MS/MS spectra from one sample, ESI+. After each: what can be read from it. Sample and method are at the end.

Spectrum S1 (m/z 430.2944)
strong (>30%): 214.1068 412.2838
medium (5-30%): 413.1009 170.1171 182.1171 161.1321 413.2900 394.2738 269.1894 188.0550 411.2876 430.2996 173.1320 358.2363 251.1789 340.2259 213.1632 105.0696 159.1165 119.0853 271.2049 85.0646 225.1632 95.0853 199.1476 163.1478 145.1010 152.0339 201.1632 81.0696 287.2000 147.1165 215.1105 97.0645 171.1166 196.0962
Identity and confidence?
Level 3: C26H39NO4 | [M+H]+ | CCC(C)c1c(O)c(C(=O)C2C3C(C)CC(C)CC3C=CC2C2(C)OC2C)c(O)n1C or isomer. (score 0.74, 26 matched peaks). Retention time: 337 s.
Peak assignments: 81.0696 C6H9+; 95.0853 C7H11+; 97.0645 C6H9O+; 105.0696 C8H9+; 119.0853 C9H11+; 145.1010 C11H13+; 147.1165 C11H15+; 159.1165 C12H15+; 161.1321 C12H17+; 163.1478 C12H19+; 170.1171 C9H16NO2+; 171.1166 C13H15+; 182.1171 C10H16NO2+; 196.0962 C10H14NO3+; 201.1632 C15H21+; 213.1632 C16H21+; 214.1068 C10H16NO4+; 225.1632 C17H21+; 340.2259 C22H30NO2+ (loss of C4H10O2); 358.2363 C22H32NO3+ (loss of C4H8O); 394.2738 C26H36NO2+ (loss of 2 H2O); 412.2838 C26H38NO3+ (loss of H2O)

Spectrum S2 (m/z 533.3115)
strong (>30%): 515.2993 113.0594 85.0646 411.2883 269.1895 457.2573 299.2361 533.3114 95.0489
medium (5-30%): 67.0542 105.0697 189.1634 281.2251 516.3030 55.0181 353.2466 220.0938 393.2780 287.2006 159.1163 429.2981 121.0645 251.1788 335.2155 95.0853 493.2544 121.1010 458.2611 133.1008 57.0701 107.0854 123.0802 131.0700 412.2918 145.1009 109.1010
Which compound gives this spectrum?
Likely formula C30H44O8 ([M+H]+, ion C30H45O8+). Retention time: 328 s.
Peak assignments: 55.0181 C3H3O+; 57.0701 C4H9+; 67.0542 C5H7+; 85.0646 C5H9O+; 95.0489 C6H7O+; 95.0853 C7H11+; 105.0697 C8H9+; 107.0854 C8H11+; 109.1010 C8H13+; 113.0594 C6H9O2+; 121.0645 C8H9O+; 123.0802 C8H11O+; 131.0700 C6H11O3+; 133.1008 C10H13+; 145.1009 C11H13+; 159.1163 C12H15+; 189.1634 C14H21+; 251.1788 C19H23+; 269.1895 C19H25O+; 281.2251 C21H29+; 287.2006 C19H27O2+; 299.2361 C21H31O+; 353.2466 C24H33O2+; 393.2780 C27H37O2+; 411.2883 C27H39O3+; 429.2981 C27H41O4+; 457.2573 C27H37O6+ (loss of C3H8O2); 515.2993 C30H43O7+ (loss of H2O); 533.3114 precursor

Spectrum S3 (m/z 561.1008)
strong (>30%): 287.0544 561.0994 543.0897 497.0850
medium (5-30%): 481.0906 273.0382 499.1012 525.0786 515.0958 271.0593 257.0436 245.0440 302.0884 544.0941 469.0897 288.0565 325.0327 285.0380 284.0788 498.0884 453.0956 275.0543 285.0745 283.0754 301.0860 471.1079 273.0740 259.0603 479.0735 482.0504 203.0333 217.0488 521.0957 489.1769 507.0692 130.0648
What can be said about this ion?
Likely formula C29H20O12 ([M+H]+, ion C29H21O12+). Retention time: 332 s.
Peak assignments: 203.0333 C11H7O4+; 217.0488 C12H9O4+; 245.0440 C13H9O5+; 257.0436 C14H9O5+; 259.0603 C14H11O5+; 271.0593 C15H11O5+; 273.0382 C14H9O6+; 275.0543 C14H11O6+; 283.0754 C20H11O2+; 285.0380 C15H9O6+; 285.0745 C16H13O5+; 287.0544 C15H11O6+; 301.0860 C20H13O3+; 325.0327 C17H9O7+; 453.0956 C27H17O7+; 469.0897 C27H17O8+ (loss of C2H4O4); 471.1079 C27H19O8+ (loss of C2H2O4); 479.0735 C28H15O8+ (loss of CH6O4); 481.0906 C28H17O8+ (loss of CH4O4); 497.0850 C28H17O9+ (loss of CH2O2 + H2O); 499.1012 C28H19O9+ (loss of CH2O3); 507.0692 C29H15O9+ (loss of 3 H2O); 515.0958 C28H19O10+ (loss of CH2O2); 525.0786 C29H17O10+ (loss of 2 H2O); 543.0897 C29H19O11+ (loss of H2O); 561.0994 precursor

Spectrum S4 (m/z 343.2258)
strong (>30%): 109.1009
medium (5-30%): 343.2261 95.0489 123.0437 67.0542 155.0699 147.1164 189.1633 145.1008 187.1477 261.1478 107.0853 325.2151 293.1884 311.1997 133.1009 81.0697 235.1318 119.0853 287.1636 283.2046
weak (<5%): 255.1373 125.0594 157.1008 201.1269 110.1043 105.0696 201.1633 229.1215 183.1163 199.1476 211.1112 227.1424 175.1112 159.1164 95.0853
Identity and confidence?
Composition C22H31O3+; not identified further. Retention time: 335 s.
Peak assignments: 67.0542 C5H7+; 81.0697 C6H9+; 95.0489 C6H7O+; 105.0696 C8H9+; 107.0853 C8H11+; 109.1009 C8H13+; 119.0853 C9H11+; 123.0437 C7H7O2+; 125.0594 C7H9O2+; 133.1009 C10H13+; 145.1008 C11H13+; 147.1164 C11H15+; 155.0699 C8H11O3+; 157.1008 C12H13+; 187.1477 C14H19+; 189.1633 C14H21+; 201.1269 C14H17O+; 235.1318 C14H19O3+; 255.1373 C17H19O2+ (loss of C5H12O); 261.1478 C16H21O3+ (loss of C6H10); 283.2046 C20H27O+ (loss of C2H4O2); 287.1636 C18H23O3+ (loss of C4H8); 293.1884 C21H25O+ (loss of CH6O2); 311.1997 C21H27O2+ (loss of CH4O); 325.2151 C22H29O2+ (loss of H2O); 343.2261 precursor

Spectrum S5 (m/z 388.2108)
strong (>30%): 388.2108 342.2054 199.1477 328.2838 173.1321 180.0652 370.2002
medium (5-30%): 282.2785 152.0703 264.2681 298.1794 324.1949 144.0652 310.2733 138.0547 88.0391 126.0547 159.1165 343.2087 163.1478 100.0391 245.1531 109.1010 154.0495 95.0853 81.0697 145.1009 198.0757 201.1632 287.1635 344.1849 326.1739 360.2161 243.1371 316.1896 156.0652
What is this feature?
Likely formula C22H29NO5 ([M+H]+, ion C22H30NO5+). Retention time: 340 s.
Peak assignments: 81.0697 C6H9+; 88.0391 C3H6NO2+; 95.0853 C7H11+; 100.0391 C4H6NO2+; 109.1010 C8H13+; 126.0547 C6H8NO2+; 138.0547 C7H8NO2+; 144.0652 C6H10NO3+; 145.1009 C11H13+; 152.0703 C8H10NO2+; 154.0495 C7H8NO3+; 156.0652 C7H10NO3+; 159.1165 C12H15+; 163.1478 C12H19+; 173.1321 C13H17+; 180.0652 C9H10NO3+; 198.0757 C9H12NO4+; 199.1477 C15H19+; 201.1632 C15H21+; 243.1371 C16H19O2+; 245.1531 C16H21O2+; 287.1635 C18H23O3+; 298.1794 C19H24NO2+ (loss of C3H6O3); 316.1896 C19H26NO3+ (loss of C3H4O2); 324.1949 C21H26NO2+ (loss of CH2O2 + H2O); 326.1739 C20H24NO3+ (loss of C2H6O2); 342.2054 C21H28NO3+ (loss of CH2O2); 344.1849 C20H26NO4+ (loss of C2H4O); 360.2161 C21H30NO4+ (loss of CO); 370.2002 C22H28NO4+ (loss of H2O); 388.2108 precursor

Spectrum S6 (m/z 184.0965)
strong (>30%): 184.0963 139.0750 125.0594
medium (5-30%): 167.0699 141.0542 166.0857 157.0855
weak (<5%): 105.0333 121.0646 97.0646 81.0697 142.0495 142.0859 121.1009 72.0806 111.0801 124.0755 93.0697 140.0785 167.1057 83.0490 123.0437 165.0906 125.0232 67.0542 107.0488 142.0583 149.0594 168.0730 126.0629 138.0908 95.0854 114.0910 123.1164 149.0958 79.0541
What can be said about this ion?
Likely formula C9H13NO3 ([M+H]+, ion C9H14NO3+). Retention time: 336 s.
Peak assignments: 72.0806 C4H10N+; 81.0697 C6H9+; 83.0490 C5H7O+; 93.0697 C7H9+ (loss of C2H5NO3); 97.0646 C6H9O+ (loss of C3H5NO2); 105.0333 C7H5O+ (loss of C2H9NO2); 111.0801 C7H11O+ (loss of C2H3NO2); 121.0646 C8H9O+ (loss of CH5NO2); 123.0437 C7H7O2+ (loss of C2H7NO); 124.0755 C7H10NO+ (loss of C2H4O2); 125.0594 C7H9O2+ (loss of C2H5NO); 139.0750 C8H11O2+ (loss of CH3NO); 141.0542 C7H9O3+ (loss of C2H5N); 142.0495 C6H8NO3+ (loss of C3H6); 142.0859 C7H12NO2+ (loss of C2H2O); 157.0855 C8H13O3+ (loss of HCN); 166.0857 C9H12NO2+ (loss of H2O); 167.0699 C9H11O3+ (loss of NH3); 184.0963 precursor
Possible structures for C9H13NO3 [M+H]+ (probability): 0.15 3-Aipta, CC(=O)C1=C(O)C(C(C)C)NC1=O; 0.85 not listed

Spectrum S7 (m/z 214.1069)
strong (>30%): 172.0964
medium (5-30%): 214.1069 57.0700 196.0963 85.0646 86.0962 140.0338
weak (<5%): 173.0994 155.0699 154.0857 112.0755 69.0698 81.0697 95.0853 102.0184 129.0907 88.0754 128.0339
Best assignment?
Composition C10H16NO4+; not identified further. Retention time: 342 s.
Peak assignments: 57.0700 C4H9+; 85.0646 C5H9O+; 86.0962 C5H12N+; 140.0338 C6H6NO3+ (loss of C4H10O); 172.0964 C8H14NO3+ (loss of C2H2O); 196.0963 C10H14NO3+ (loss of H2O); 214.1069 precursor

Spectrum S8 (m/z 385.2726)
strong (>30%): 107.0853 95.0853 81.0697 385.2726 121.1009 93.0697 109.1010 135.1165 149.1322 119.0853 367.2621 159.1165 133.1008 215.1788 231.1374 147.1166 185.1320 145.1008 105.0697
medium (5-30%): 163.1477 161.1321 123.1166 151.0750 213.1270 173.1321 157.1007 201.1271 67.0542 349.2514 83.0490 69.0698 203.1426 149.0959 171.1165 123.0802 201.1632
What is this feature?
Composition C25H37O3+; not identified further. Retention time: 334 s.
Peak assignments: 67.0542 C5H7+; 69.0698 C5H9+; 81.0697 C6H9+; 83.0490 C5H7O+; 93.0697 C7H9+; 95.0853 C7H11+; 105.0697 C8H9+; 107.0853 C8H11+; 109.1010 C8H13+; 119.0853 C9H11+; 123.0802 C8H11O+; 123.1166 C9H15+; 133.1008 C10H13+; 135.1165 C10H15+; 145.1008 C11H13+; 147.1166 C11H15+; 149.0959 C10H13O+; 149.1322 C11H17+; 151.0750 C9H11O2+; 157.1007 C12H13+; 159.1165 C12H15+; 161.1321 C12H17+; 163.1477 C12H19+; 171.1165 C13H15+; 173.1321 C13H17+; 185.1320 C14H17+; 201.1271 C14H17O+; 201.1632 C15H21+; 203.1426 C14H19O+; 213.1270 C15H17O+; 215.1788 C16H23+; 231.1374 C15H19O2+; 349.2514 C25H33O+ (loss of 2 H2O); 367.2621 C25H35O2+ (loss of H2O); 385.2726 precursor

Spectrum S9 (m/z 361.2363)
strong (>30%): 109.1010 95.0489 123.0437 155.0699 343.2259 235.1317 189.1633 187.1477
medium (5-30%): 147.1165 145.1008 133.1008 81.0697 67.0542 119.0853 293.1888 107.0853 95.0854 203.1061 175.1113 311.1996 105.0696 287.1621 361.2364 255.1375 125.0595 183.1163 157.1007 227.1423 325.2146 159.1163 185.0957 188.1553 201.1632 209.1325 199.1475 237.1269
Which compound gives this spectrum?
Composition C22H33O4+; not identified further. Retention time: 338 s.
Peak assignments: 67.0542 C5H7+; 81.0697 C6H9+; 95.0489 C6H7O+; 95.0854 C7H11+; 105.0696 C8H9+; 107.0853 C8H11+; 109.1010 C8H13+; 119.0853 C9H11+; 123.0437 C7H7O2+; 125.0595 C7H9O2+; 133.1008 C10H13+; 145.1008 C11H13+; 147.1165 C11H15+; 155.0699 C8H11O3+; 157.1007 C12H13+; 159.1163 C12H15+; 175.1113 C12H15O+; 183.1163 C14H15+; 185.0957 C13H13O+; 187.1477 C14H19+; 188.1553 C14H20+•; 189.1633 C14H21+; 199.1475 C15H19+; 201.1632 C15H21+; 203.1061 C13H15O2+; 227.1423 C16H19O+; 235.1317 C14H19O3+; 293.1888 C21H25O+ (loss of CH8O3); 311.1996 C21H27O2+ (loss of CH6O2); 325.2146 C22H29O2+ (loss of 2 H2O); 343.2259 C22H31O3+ (loss of H2O); 361.2364 precursor

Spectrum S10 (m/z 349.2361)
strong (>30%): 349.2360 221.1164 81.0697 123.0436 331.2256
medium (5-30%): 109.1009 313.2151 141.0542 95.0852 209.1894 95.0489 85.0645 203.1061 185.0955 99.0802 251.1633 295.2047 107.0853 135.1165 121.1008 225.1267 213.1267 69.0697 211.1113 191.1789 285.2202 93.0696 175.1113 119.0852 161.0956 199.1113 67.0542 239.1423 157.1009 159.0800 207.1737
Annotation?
Composition C21H33O4+; not identified further. Likely class: Prenol lipids. Retention time: 332 s.
Peak assignments: 67.0542 C5H7+; 69.0697 C5H9+; 81.0697 C6H9+; 85.0645 C5H9O+; 93.0696 C7H9+; 95.0489 C6H7O+; 95.0852 C7H11+; 99.0802 C6H11O+; 107.0853 C8H11+; 109.1009 C8H13+; 119.0852 C9H11+; 123.0436 C7H7O2+; 135.1165 C10H15+; 141.0542 C7H9O3+; 157.1009 C12H13+; 159.0800 C11H11O+; 161.0956 C11H13O+; 175.1113 C12H15O+; 185.0955 C13H13O+; 191.1789 C14H23+; 203.1061 C13H15O2+; 207.1737 C14H23O+; 209.1894 C14H25O+; 221.1164 C13H17O3+; 251.1633 C15H23O3+ (loss of C6H10O); 285.2202 C20H29O+ (loss of CH2O2 + H2O); 295.2047 C21H27O+ (loss of 3 H2O); 313.2151 C21H29O2+ (loss of 2 H2O); 331.2256 C21H31O3+ (loss of H2O); 349.2360 precursor

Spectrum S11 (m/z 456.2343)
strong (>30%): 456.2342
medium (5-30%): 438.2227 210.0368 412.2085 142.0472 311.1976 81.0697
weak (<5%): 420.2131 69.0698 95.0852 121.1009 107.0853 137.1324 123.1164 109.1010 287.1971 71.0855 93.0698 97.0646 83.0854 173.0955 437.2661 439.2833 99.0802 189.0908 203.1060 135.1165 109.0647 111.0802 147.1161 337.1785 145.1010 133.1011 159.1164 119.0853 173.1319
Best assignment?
Likely formula C24H35NO6 ([M+Na]+, ion C24H35NNaO6+). Retention time: 341 s.
Peak assignments: 69.0698 C5H9+; 71.0855 C5H11+; 81.0697 C6H9+; 83.0854 C6H11+; 93.0698 C7H9+; 95.0852 C7H11+; 97.0646 C6H9O+; 99.0802 C6H11O+; 107.0853 C8H11+; 109.0647 C7H9O+; 109.1010 C8H13+; 111.0802 C7H11O+; 119.0853 C9H11+; 123.1164 C9H15+; 133.1011 C10H13+; 135.1165 C10H15+; 137.1324 C10H17+; 142.0472 C4H9NNaO3+; 145.1010 C11H13+; 147.1161 C11H15+; 159.1164 C12H15+; 173.0955 C12H13O+; 173.1319 C13H17+; 189.0908 C12H13O2+; 203.1060 C13H15O2+; 210.0368 C7H9NNaO5+; 287.1971 C17H28NaO2+; 311.1976 C19H28NaO2+; 337.1785 C22H25O3+; 412.2085 C22H31NNaO5+ (loss of C2H4O); 438.2227 C24H33NNaO5+ (loss of H2O); 456.2342 precursor

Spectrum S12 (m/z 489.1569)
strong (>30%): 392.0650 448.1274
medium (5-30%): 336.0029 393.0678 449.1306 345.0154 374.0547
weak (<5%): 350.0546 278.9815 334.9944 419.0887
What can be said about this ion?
No annotation. Retention time: 337 s.

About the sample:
Organism: Alternaria
Acquired on: Q Exactive
Sample: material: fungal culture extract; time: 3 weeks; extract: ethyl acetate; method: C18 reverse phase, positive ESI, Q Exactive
Data set: Chemical and Genetic Fungal Diversity
